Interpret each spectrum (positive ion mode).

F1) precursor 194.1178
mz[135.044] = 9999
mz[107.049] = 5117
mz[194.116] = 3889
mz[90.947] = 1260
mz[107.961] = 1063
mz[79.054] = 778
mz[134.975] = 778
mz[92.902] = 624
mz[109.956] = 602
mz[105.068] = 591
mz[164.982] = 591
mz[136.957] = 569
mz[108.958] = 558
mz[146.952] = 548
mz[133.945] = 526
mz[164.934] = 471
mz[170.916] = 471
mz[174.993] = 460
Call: Ion formula C11H16NO2+; adduct and structure open. (p = 0.99). tR 2.2 min.
Peaks:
79.054: C6H7+
107.049: C7H7O+
135.044: C8H7O2+
194.116: C11H16NO2+ precursor

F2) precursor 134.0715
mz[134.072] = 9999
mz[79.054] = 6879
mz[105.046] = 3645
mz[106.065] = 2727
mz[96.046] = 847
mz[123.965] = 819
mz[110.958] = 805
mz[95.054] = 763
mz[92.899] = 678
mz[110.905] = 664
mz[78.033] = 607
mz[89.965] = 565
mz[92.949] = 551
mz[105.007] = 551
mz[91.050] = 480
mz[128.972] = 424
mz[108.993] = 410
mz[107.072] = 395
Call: Ion C7H8N3+, likely [M+H]+ of C7H7N3; structure open. (p = 0.98). tR 2.5 min.
Peaks:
78.033: C5H4N+
79.054: C6H7+
105.046: C6H5N2+
134.072: C7H8N3+ precursor
Ranked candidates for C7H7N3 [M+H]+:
7-methyltriazolo[1,5-a]pyridine, Cc1cccc2cnnn12 (6%)
5-methyl-3H-pyrazolo[3,4-c]pyridine, Cc1cc2c(cn1)N=NC2 (5%)
1-Methylbenzotriazole, Cn1nnc2ccccc21 (4%)
none of these (85%)

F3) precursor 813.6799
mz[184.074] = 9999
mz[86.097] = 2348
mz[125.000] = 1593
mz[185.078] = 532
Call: [M+H]+ of SM 42:2;O2, C47H93N2O6P. (p = 1.00). tR 3.9 min.
Peaks:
86.097: C5H12N+
184.074: C5H15NO4P+

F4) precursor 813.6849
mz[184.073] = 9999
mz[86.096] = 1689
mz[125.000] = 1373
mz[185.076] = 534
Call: [M+H]+ of SM 42:2;O2, C47H93N2O6P (rule-based lipid annotation). tR 4.3 min.
Peaks:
86.096: C5H12N+
184.073: C5H15NO4P+

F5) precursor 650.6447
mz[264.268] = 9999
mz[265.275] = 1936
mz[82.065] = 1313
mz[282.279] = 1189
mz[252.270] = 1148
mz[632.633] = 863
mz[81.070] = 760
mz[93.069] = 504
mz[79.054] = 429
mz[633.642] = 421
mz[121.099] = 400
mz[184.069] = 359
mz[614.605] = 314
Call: Head-group and chain ions give ceramide: Cer 18:1;O2/24:0, C42H83NO3, [M+H]+. tR 4.8 min.
Peaks:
79.054: C6H7+
81.070: C6H9+
82.065: C5H8N+
93.069: C7H9+
252.270: C17H34N+
264.268: C18H34N+
282.279: C18H36NO+
632.633: C42H82NO2+

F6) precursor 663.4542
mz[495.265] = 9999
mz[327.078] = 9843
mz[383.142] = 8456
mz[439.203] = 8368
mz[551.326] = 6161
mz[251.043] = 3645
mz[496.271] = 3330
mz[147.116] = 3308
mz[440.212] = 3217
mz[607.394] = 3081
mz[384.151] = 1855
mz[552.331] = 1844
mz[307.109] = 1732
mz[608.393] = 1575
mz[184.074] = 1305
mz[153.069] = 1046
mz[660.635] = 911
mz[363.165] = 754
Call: Formula C42H63O4P, ion [M+H]+. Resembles Tris(2,4-di-tert-butylphenyl)phosphate (CC(C)(C)c1ccc(OP(=O)(Oc2ccc(C(C)(C)C)cc2C(C)(C)C)Oc2ccc(C(C)(C)C)cc2C(C)(C)C)c(C(C)(C)C)c1) but not peak for peak; possibly an isomer. Class: Organic acids and derivatives > Organic phosphoric acids and derivatives. tR 5.0 min.
Peaks:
383.142: C22H24O4P+
439.203: C26H32O4P+
495.265: C30H40O4P+
551.326: C34H48O4P+
607.394: C38H56O4P+

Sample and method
Listed for the study as a whole: Mus musculus, Trypanosoma cruzi
MS platform: maXis
Preparation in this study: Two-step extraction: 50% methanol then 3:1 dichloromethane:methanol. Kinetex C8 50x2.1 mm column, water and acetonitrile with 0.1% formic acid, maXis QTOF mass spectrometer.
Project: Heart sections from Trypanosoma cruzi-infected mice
